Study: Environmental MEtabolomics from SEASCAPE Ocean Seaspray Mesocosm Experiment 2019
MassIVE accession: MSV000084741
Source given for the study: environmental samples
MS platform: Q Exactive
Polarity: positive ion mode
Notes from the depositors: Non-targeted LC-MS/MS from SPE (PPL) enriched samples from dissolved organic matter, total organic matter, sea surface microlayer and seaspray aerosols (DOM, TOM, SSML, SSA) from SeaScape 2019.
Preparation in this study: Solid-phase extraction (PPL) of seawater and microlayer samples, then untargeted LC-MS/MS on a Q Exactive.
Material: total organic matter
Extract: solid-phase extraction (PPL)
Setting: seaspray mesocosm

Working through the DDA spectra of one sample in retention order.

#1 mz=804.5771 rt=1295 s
strong (>30%): 236.1495 [C10H22NO5+]
medium (5-30%): 520.3636 [C30H50NO6+] 521.3666 237.1529 144.1020 [C7H14NO2+] 502.3527 [C30H48NO5+] 503.3568
weak (<5%): 162.1128 [C7H16NO3+]
Call: DGTS or DGTA betaine lipid; DGTS 40:10; C50H77NO7; [M+H]+.

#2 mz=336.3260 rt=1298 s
strong (>30%): 319.2991 [C22H39O+ (loss of NH3)] 95.0852 [C7H11+] 301.2882 [C22H37+ (loss of H2O + NH3)] 81.0697 [C6H9+] 69.0694 [C5H9+] 97.1008 [C7H13+] 252.0499 109.1009 [C8H13+] 123.1166 [C9H15+] 83.0852 [C6H11+] 161.1323 [C12H17+ (loss of C10H25NO)] 336.3298 [C22H42NO+ precursor] 137.1316 [C10H17+ (loss of C12H25NO)] 303.0241 133.1003 [C10H13+] 139.1109 [C9H15O+ (loss of C13H27N)]
medium (5-30%): 121.1010 [C9H13+] 135.1169 [C10H15+] 97.0056 89.9649 119.0854 [C9H11+]
Call: The ion is C22H42NO+. Estimated probability 0.98.

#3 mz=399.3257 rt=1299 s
strong (>30%): 399.3261 [C27H43O2+ precursor] 69.0697 [C5H9+] 111.1167 [C8H15+] 381.3152 [C27H41O+ (loss of H2O)]
medium (5-30%): 81.0698 [C6H9+] 271.2065 [C19H27O+ (loss of C8H16O)] 253.1947 [C19H25+ (loss of C8H18O2)] 159.1169 [C12H15+] 95.0854 [C7H11+] 107.0854 [C8H11+] 363.3045 [C27H39+ (loss of 2 H2O)] 269.1905 [C19H25O+ (loss of C8H18O)] 147.1168 [C11H15+] 145.1012 [C11H13+] 175.1117 [C12H15O+] 157.1011 [C12H13+] 149.1330 [C11H17+] 135.1170 [C10H15+] 109.1015 [C8H13+] 121.1011 [C9H13+] 133.1008 [C10H13+] 199.1487 [C15H19+] 93.0702 [C7H9+] 173.1330 [C13H17+] 161.1329 [C12H17+]
weak (<5%): 287.2035 83.0857 [C6H11+] 163.1121 [C11H15O+]
Call: The ion is C27H43O2+. Likely class: Steroids and steroid derivatives. Estimated probability 1.00.
Possible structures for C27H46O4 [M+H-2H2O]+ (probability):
CC(CCCC(C)(C)O)C1CCC2C3CC(=O)C4(O)CC(O)CCC4(C)C3CCC12C: 0.06
CC(CCCC(C)(C)O)C1CCC2C3CC(=O)C4C(O)C(O)CCC4(C)C3CCC12C: 0.05
not listed: 0.89

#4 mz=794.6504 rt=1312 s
strong (>30%): 104.1068 [C5H14NO+] 132.1018 [C6H14NO2+]
medium (5-30%): 491.2606 492.2650 512.3939 [C29H54NO6+] 243.0834
weak (<5%): 178.1079 [C7H16NO4+] 86.0960 [C5H12N+] 135.1169 [C10H15+] 184.0731 544.3088 105.1102 543.3073 192.1226 95.0854 81.0696 121.1009
Call: Likely formula C47H87NO8 ([M+H]+, ion C47H88NO8+). Estimated probability 0.92.

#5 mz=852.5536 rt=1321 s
strong (>30%): 184.0732 [C5H15NO4P+]
medium (5-30%): 86.0962 [C5H12N+] 124.9996 [C2H6O4P+]
Call: phosphatidylcholine; PC 42:11; C50H78NO8P; [M+H]+.

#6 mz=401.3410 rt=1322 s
strong (>30%): 401.3411 [C27H45O2+ precursor] 383.3300 [C27H43O+ (loss of H2O)]
medium (5-30%): 365.3204 [C27H41+ (loss of 2 H2O)] 175.1117 [C12H15O+] 95.0853 [C7H11+] 81.0696 [C6H9+] 109.1010 [C8H13+] 159.1171 [C12H15+] 157.1006 [C12H13+] 147.1166 [C11H15+] 163.1120 [C11H15O+] 123.1166 [C9H15+] 133.1014 [C10H13+] 145.1009 [C11H13+] 135.1166 [C10H15+] 189.1273 [C13H17O+] 107.0854 [C8H11+] 121.1015 [C9H13+] 173.1318 [C13H17+] 97.1013 [C7H13+] 247.2428 [C18H31+ (loss of C9H14O2)] 211.1474 [C16H19+ (loss of C11H26O2)] 219.2113 [C16H27+ (loss of C11H18O2)] 213.1631 [C16H21+ (loss of C11H24O2)] 149.1319 [C11H17+] 285.2580 [C21H33+ (loss of C6H12O2)] 253.1936
weak (<5%): 177.1268 [C12H17O+]
Call: Likely formula C27H44O2 ([M+H]+, ion C27H45O2+). Likely class: Steroids and steroid derivatives. Estimated probability 0.89.
Possible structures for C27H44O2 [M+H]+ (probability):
CC(C)CCCC(C)C1CCC2C3CC(O)C4=CC(=O)CCC4(C)C3CCC12C: 0.15
CC(C)CCCC(C)C1CCC2C3CCC45OC4C(=O)CCC5(C)C3CCC12C: 0.08
CC(C)CCCC(C)C1CCC2C3C(O)CC4=CCC(=O)CC4(C)C3CCC12C: 0.07
not listed: 0.70

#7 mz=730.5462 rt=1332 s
strong (>30%): 310.3105 [C20H40NO+] 292.3000 [C20H38N+] 536.5032 [C34H66NO3+ (loss of C6H10O7)]
medium (5-30%): 244.2271 [C14H30NO2+] 518.4927 [C34H64NO2+] 280.2996 [C19H38N+] 109.1027 95.0869 135.1172 [C10H15+] 121.1010 [C9H13+] 81.0712 226.2169 [C14H28NO+] 60.0453 [C2H6NO+]
weak (<5%): 97.1028 236.1502 123.1180 191.1803 83.0867
Call: Likely formula C40H75NO10 ([M+H]+, ion C40H76NO10+). Likely class: Sphingolipids. Estimated probability 0.94.
Possible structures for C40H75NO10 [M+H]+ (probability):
CCCCCCC=CCCCCCCCCCC(O)C(COC1OC(C(=O)O)C(O)C(O)C1O)NC(=O)C(O)CCCCCCCCCCCC: 0.45
not listed: 0.55

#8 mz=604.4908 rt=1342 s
strong (>30%): 362.2663 [C20H37NNaO3+]
medium (5-30%): 348.2540 209.0425 [C8H10NaO5+] 418.4508 189.0391 566.9982 335.3823 329.9713 138.9020
weak (<5%): 167.9308 388.8891 177.8909 217.1641 57.9050 61.8914 126.1522 91.9465 130.1443 109.0732
Call: Likely formula C35H67NO5 ([M+Na]+, ion C35H67NNaO5+). Likely class: Carboxylic acids and derivatives. This ion alone may not settle the call. Estimated probability 0.92.

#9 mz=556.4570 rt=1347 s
strong (>30%): 76.0390 [C2H6NO2+]
medium (5-30%): 149.1323 [C11H17+] 135.1165 [C10H15+] 298.2380 [C17H32NO3+] 121.1012 [C9H13+] 205.1952 [C15H25+] 109.1010 [C8H13+] 83.0853 [C6H11+] 95.0852 [C7H11+] 123.1166 [C9H15+] 97.1010 [C7H13+] 223.2067 69.0695 [C5H9+] 81.0698 [C6H9+] 107.0854 [C8H11+] 252.2315 [C16H30NO+] 67.0538 [C5H7+] 97.0645 [C6H9O+] 111.1164 [C8H15+] 93.0695 [C7H9+]
weak (<5%): 137.1318 [C10H17+] 232.2682
Call: The ion is C32H62NO6+. Estimated probability 1.00.

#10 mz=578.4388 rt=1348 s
strong (>30%): 320.2199 [C17H31NNaO3+] 578.4404 [C32H61NNaO6+ precursor]
medium (5-30%): 59.0487 [C3H7O+] 117.0907 [C6H13O2+] 281.2083 [C15H30NaO3+] 499.8328 242.7787 257.7887
weak (<5%): 74.0015 330.3452 462.9083 62.9646 293.2213 471.1522 259.7579 170.0389 316.1718 135.0903 180.0678 171.0513 459.9924 134.8436 135.9513
Call: Likely formula C32H61NO6 ([M+Na]+, ion C32H61NNaO6+). Likely class: Carboxylic acids and derivatives. This ion alone may not settle the call. Estimated probability 0.91.

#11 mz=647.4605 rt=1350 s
strong (>30%): 560.4280 [C32H59NNaO5+ (loss of C3H5NO2)] 407.2515 [C20H36N2NaO5+] 421.2671 [C21H38N2NaO5+] 128.0317 [C3H7NNaO3+] 320.2193 [C17H31NNaO3+]
medium (5-30%): 334.2350 [C18H33NNaO3+] 389.2411 [C20H34N2NaO4+] 629.4730 542.4305 514.4359 585.4771 403.2600
weak (<5%): 303.1100 607.5894 185.9546 489.3653 357.9358 244.1634
Call: Likely formula C35H64N2O7 ([M+Na]+, ion C35H64N2NaO7+). Likely class: Carboxylic acids and derivatives. Estimated probability 0.94.
Possible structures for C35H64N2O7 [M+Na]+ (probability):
CCCCC=CCCCCCCCC(=O)OC(CCCCCCCC)CCCCCCC(=O)NCC(=O)NC(CO)C(=O)O: 0.22
CC(C)CCCCCCCC=CCCC(=O)OC(CCCCCCCCCC(C)C)CC(=O)NCC(=O)NC(CO)C(=O)O (in silico): 0.09
CCCCCC=CCCCCCCCC(=O)OC(CCCCCCC)CCCCCCC(=O)NCC(=O)NC(CO)C(=O)O: 0.05
not listed: 0.64

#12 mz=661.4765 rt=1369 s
strong (>30%): 421.2677 [C21H38N2NaO5+] 574.4444 [C33H61NNaO5+ (loss of C3H5NO2)] 128.0319 [C3H7NNaO3+] 334.2356 [C18H33NNaO3+]
medium (5-30%): 435.2831 [C22H40N2NaO5+] 403.2573 [C21H36N2NaO4+] 422.2706 575.4481 359.2672 [C20H36N2NaO2+] 643.4883 335.2389
weak (<5%): 436.2858 574.3711 [C31H53NNaO7+ (loss of C5H13N)] 528.4396 110.0211 556.4360 404.2607 421.2193
Call: Likely formula C36H66N2O7 ([M+Na]+, ion C36H66N2NaO7+). Estimated probability 0.94.
Possible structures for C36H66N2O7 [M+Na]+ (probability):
CC(C)CCCCCCCC=CCCC(=O)OC(CCCCCCCCCCC(C)C)CC(=O)NCC(=O)NC(CO)C(=O)O: 0.53
CCCCCC=CCCCCCCCC(=O)OC(CCCCCCCC)CCCCCCC(=O)NCC(=O)NC(CO)C(=O)O: 0.13
not listed: 0.34

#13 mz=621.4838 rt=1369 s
strong (>30%): 145.0608 [C5H9N2O3+]
medium (5-30%): 116.0341 [C4H6NO3+] 159.0766 [C6H11N2O3+] 381.2753 [C21H37N2O4+]
weak (<5%): 363.2643
Call: The ion is C36H65N2O6+. This ion alone may not settle the call. Estimated probability 0.96.

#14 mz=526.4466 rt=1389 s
strong (>30%): 76.0391 [C2H6NO2+] 135.1168 [C10H15+]
medium (5-30%): 121.1012 [C9H13+] 97.1010 [C7H13+] 109.1012 [C8H13+] 83.0853 [C6H11+] 149.1325 [C11H17+] 191.1794 [C14H23+] 95.0854 [C7H11+] 209.1900 [C14H25O+] 284.2215 [C16H30NO3+] 81.0697 [C6H9+] 298.2378 [C17H32NO3+] 205.1954 [C15H25+] 69.0698 [C5H9+] 237.2203 [C16H29O+] 123.1169 [C9H15+] 223.2055 [C15H27O+] 111.1165 [C8H15+] 107.0853 [C8H11+] 312.2542 [C18H34NO3+] 219.2104 [C16H27+] 97.0644 [C6H9O+] 67.0540 [C5H7+] 93.0697 [C7H9+] 137.1331 [C10H17+]
weak (<5%): 252.2331 71.0857 [C5H11+]
Call: The ion is C31H60NO5+. Likely class: Carboxylic acids and derivatives. Estimated probability 1.00.

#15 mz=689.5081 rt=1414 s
strong (>30%): 449.2990 [C23H42N2NaO5+]
medium (5-30%): 450.3027 431.2885 [C23H40N2NaO4+]
weak (<5%): 449.2217 449.2461
Call: Likely formula C38H70N2O7 ([M+Na]+, ion C38H70N2NaO7+). Estimated probability 0.96.
Possible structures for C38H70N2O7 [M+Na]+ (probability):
COC(=O)C(CO)NC(=O)CNC(=O)CC(CCCCCCCCCCCC(C)C)OC(=O)CCC=CCCCCCCCC(C)C: 0.30
CCCCCC=CCCCCCCCC(=O)OC(CCCCCCCCC)CCCCCCCC(=O)NCC(=O)NC(CO)C(=O)O: 0.12
CC(C)CCCCCCCC=CCCC(=O)OC(CCCCCCCCCCCC(C)C)CC(=O)NCCC(=O)NC(CO)C(=O)O (in silico): 0.04
not listed: 0.54
